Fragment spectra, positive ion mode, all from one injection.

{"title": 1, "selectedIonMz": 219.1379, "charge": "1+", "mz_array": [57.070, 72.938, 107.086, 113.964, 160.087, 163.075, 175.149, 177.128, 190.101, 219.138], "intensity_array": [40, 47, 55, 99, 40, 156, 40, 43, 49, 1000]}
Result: The ion is C14H19O2+. Estimated probability 0.96. Retention 10.4 min.
Peak assignments: 57.070 C4H9+ | 107.086 C8H11+ | 163.075 C10H11O2+ (loss of C4H8) | 175.149 C13H19+ (loss of CO2) | 177.128 C12H17O+ (loss of C2H2O) | 219.138 C14H19O2+ precursor

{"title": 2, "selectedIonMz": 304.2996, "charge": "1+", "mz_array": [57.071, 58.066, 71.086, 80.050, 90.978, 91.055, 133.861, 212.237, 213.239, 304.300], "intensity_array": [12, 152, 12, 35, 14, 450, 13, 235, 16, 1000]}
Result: [M]+ of C21H38N: Benzododecinium, CCCCCCCCCCCC[N+](C)(C)Cc1ccccc1, or an isomer much like it. Class: Benzene and substituted derivatives. Estimated probability 0.95. Retention 10.5 min.
Peak assignments: 58.066 C3H8N+ | 80.050 C5H6N+ | 91.055 C7H7+ | 212.237 C14H30N+ (loss of C7H8) | 304.300 C21H38N+ precursor
Structure candidates for C21H38N [M]+, most likely first: Benzododecinium, CCCCCCCCCCCC[N+](C)(C)Cc1ccccc1: 0.48 | other: 0.52

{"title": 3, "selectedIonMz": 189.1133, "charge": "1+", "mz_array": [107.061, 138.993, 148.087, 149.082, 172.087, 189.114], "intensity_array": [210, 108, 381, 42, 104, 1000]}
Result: The ion is C10H13N4+. Estimated probability 0.98. Retention 13.9 min.
Peak assignments: 107.061 C6H7N2+ (loss of C4H6N2) | 148.087 C8H10N3+ (loss of C2H3N) | 149.082 C7H9N4+ (loss of C3H4) | 172.087 C10H10N3+ (loss of NH3) | 189.114 C10H13N4+ precursor

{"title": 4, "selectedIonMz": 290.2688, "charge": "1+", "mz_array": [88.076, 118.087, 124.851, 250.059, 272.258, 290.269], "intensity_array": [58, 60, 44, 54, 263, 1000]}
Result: Likely formula C16H35NO3 ([M+H]+, ion C16H36NO3+). Estimated probability 0.77. Retention 10.1 min.
Peak assignments: 88.076 C4H10NO+ | 118.087 C5H12NO2+ | 272.258 C16H34NO2+ (loss of H2O) | 290.269 C16H36NO3+ precursor
Structure candidates, most likely first: 1-[bis(2-hydroxyethyl)amino]dodecan-2-ol, CCCCCCCCCCC(O)CN(CCO)CCO as [M+H]+: 0.12 | 3-[2-hydroxydodecyl(methyl)amino]propane-1,2-diol, CCCCCCCCCCC(O)CN(C)CC(O)CO as [M+H]+: 0.05 | 16-hydroxypalmitic acid, O=C(O)CCCCCCCCCCCCCCCO as [M+NH4]+: 0.03 | other: 0.80

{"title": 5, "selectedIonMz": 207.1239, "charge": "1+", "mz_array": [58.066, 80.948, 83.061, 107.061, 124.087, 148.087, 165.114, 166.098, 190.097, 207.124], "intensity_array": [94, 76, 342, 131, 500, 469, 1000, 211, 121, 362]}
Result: The ion is C10H15N4O+. Estimated probability 0.99. Retention 13.9 min.
Peak assignments: 58.066 C3H8N+ | 83.061 C4H7N2+ | 107.061 C6H7N2+ | 124.087 C6H10N3+ (loss of C4H5NO) | 148.087 C8H10N3+ (loss of C2H5NO) | 165.114 C8H13N4+ (loss of C2H2O) | 166.098 C8H12N3O+ (loss of C2H3N) | 190.097 C10H12N3O+ (loss of NH3) | 207.124 C10H15N4O+ precursor

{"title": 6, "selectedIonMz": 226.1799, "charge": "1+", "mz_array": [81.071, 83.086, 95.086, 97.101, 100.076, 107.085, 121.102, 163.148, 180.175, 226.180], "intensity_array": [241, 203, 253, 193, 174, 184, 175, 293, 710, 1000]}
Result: The ion is C13H24NO2+. Estimated probability 1.00. Retention 10.2 min.
Peak assignments: 81.071 C6H9+ | 83.086 C6H11+ | 95.086 C7H11+ | 97.101 C7H13+ | 100.076 C5H10NO+ | 107.085 C8H11+ | 121.102 C9H13+ | 163.148 C12H19+ (loss of CH5NO2) | 180.175 C12H22N+ (loss of CH2O2) | 226.180 C13H24NO2+ precursor
Structure candidates, most likely first: 13-amino-13-oxotridecanoic acid, NC(=O)CCCCCCCCCCCC(=O)O as [M+H-H2O]+ (in silico): 0.09 | azacyclotetradecane-2,14-dione, O=C1CCCCCCCCCCCC(=O)N1 as [M+H]+: 0.03 | 12-(methylamino)-12-oxododecanoic acid, CNC(=O)CCCCCCCCCCC(=O)O as [M+H-H2O]+: 0.03 | other: 0.85

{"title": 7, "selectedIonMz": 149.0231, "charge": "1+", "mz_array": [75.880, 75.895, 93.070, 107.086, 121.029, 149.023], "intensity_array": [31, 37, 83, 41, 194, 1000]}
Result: The ion is C8H5O3+. Estimated probability 0.96. Retention 10.9 min.
Peak assignments: 121.029 C7H5O2+ (loss of CO) | 149.023 C8H5O3+ precursor

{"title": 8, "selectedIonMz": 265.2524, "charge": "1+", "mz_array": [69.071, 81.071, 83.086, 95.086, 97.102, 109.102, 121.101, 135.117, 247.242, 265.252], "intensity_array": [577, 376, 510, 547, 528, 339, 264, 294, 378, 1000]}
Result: FA 18:1, C18H34O2, [M+H-H2O]+ (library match). The chain is known only by its carbons and double bonds. Class: fatty acid. Retention 10.6 min.
Peak assignments: 69.071 C5H9+ | 81.071 C6H9+ | 83.086 C6H11+ | 95.086 C7H11+ | 97.102 C7H13+ | 109.102 C8H13+ | 121.101 C9H13+ | 135.117 C10H15+ | 247.242 C18H31+ (loss of H2O) | 265.252 C18H33O+ precursor

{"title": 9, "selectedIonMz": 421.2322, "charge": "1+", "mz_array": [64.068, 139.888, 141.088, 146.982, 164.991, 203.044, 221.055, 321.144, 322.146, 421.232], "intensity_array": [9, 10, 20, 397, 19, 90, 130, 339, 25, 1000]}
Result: Likely formula C18H39O7P ([M+Na]+, ion C18H39NaO7P+). Class: Organic phosphoric acids and derivatives. Estimated probability 1.00. Retention 10.6 min.
Peak assignments: 141.088 C6H14NaO2+ | 146.982 C2H5NaO4P+ | 203.044 C6H13NaO4P+ | 221.055 C6H15NaO5P+ | 321.144 C12H27NaO6P+ | 421.232 C18H39NaO7P+ precursor

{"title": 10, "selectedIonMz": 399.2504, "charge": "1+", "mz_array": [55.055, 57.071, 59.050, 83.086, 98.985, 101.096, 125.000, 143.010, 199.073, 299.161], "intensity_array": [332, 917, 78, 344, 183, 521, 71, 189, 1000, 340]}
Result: [M+H]+ of C18H39O7P: Tri(butoxyethyl)phosphate, CCCCOCCOP(=O)(OCCOCCCC)OCCOCCCC, or an isomer much like it. Class: Organic phosphoric acids and derivatives. Estimated probability 0.96. Retention 10.6 min.
Peak assignments: 55.055 C4H7+ | 57.071 C4H9+ | 59.050 C3H7O+ | 83.086 C6H11+ | 98.985 H4O4P+ | 101.096 C6H13O+ | 125.000 C2H6O4P+ | 143.010 C2H8O5P+ | 199.073 C6H16O5P+ | 299.161 C12H28O6P+
Structure candidates for C18H39O7P [M+H]+, most likely first: Tri(butoxyethyl)phosphate, CCCCOCCOP(=O)(OCCOCCCC)OCCOCCCC: 0.48 | other: 0.52

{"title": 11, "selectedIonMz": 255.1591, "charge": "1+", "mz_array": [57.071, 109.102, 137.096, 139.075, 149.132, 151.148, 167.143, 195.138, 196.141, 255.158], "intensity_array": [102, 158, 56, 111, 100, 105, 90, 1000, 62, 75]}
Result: Likely formula C14H22O4 ([M+H]+, ion C14H23O4+). Estimated probability 0.91. Retention 10.3 min.
Peak assignments: 57.071 C4H9+ | 109.102 C8H13+ | 137.096 C9H13O+ | 139.075 C8H11O2+ | 149.132 C11H17+ | 151.148 C11H19+ | 167.143 C11H19O+ (loss of C3H4O3) | 195.138 C12H19O2+ (loss of C2H4O2) | 255.158 C14H23O4+ precursor

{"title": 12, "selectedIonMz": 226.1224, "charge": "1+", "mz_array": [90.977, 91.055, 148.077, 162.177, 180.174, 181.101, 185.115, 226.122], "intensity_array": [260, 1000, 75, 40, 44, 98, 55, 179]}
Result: The ion is C15H16NO+. Estimated probability 1.00. Retention 10.4 min.
Peak assignments: 91.055 C7H7+ | 148.077 C9H10NO+ (loss of C6H6) | 181.101 C14H13+ (loss of CH3NO) | 226.122 C15H16NO+ precursor

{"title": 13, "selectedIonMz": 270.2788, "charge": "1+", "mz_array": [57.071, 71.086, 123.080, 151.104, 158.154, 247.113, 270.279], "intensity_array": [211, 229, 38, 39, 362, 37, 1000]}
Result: Likely formula C17H35NO ([M+H]+, ion C17H36NO+). Estimated probability 0.97. Retention 10.8 min.
Peak assignments: 57.071 C4H9+ | 71.086 C5H11+ | 158.154 C9H20NO+ | 270.279 C17H36NO+ precursor
Structure candidates for C17H35NO [M+H]+, most likely first: N,N-bis(2-ethylhexyl)formamide, CCCCC(CC)CN(C=O)CC(CC)CCCC: 0.16 | N,N-dioctylformamide, CCCCCCCCN(C=O)CCCCCCCC: 0.06 | N-octylnonanamide, CCCCCCCCNC(=O)CCCCCCCC: 0.04 | other: 0.74

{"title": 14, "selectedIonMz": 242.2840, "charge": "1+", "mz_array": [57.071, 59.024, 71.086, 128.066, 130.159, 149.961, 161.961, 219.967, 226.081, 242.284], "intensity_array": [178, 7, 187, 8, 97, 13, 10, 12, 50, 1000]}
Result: The ion is C16H36N+. Class: Organonitrogen compounds. Estimated probability 1.00. Retention 10.4 min.
Peak assignments: 57.071 C4H9+ | 71.086 C5H11+ | 130.159 C8H20N+ | 242.284 C16H36N+ precursor

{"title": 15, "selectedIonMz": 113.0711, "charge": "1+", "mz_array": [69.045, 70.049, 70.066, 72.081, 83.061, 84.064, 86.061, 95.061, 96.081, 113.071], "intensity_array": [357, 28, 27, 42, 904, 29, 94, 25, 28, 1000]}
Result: The ion is C5H9N2O+. Estimated probability 1.00. Retention 13.8 min.
Peak assignments: 69.045 C3H5N2+ (loss of C2H4O) | 83.061 C4H7N2+ (loss of CH2O) | 86.061 C4H8NO+ (loss of HCN) | 113.071 C5H9N2O+ precursor

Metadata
Study organism: Rattus norvegicus
Instrument: Q Exactive
Study design: Male Sprague Dawley rats were fed a control diet or a prebiotic diet (galactooligosaccharides and polydextrose) and fecal and plasma metabolomes were profiled by untargeted LC-MS/MS. Some animals were also subjected to sleep deprivation or social defeat stress. Samples were taken over several time points, alongside environmental samples, blanks and standards.
Method: wash method
Project: ONR Primary - Stool and Plasma
Accession: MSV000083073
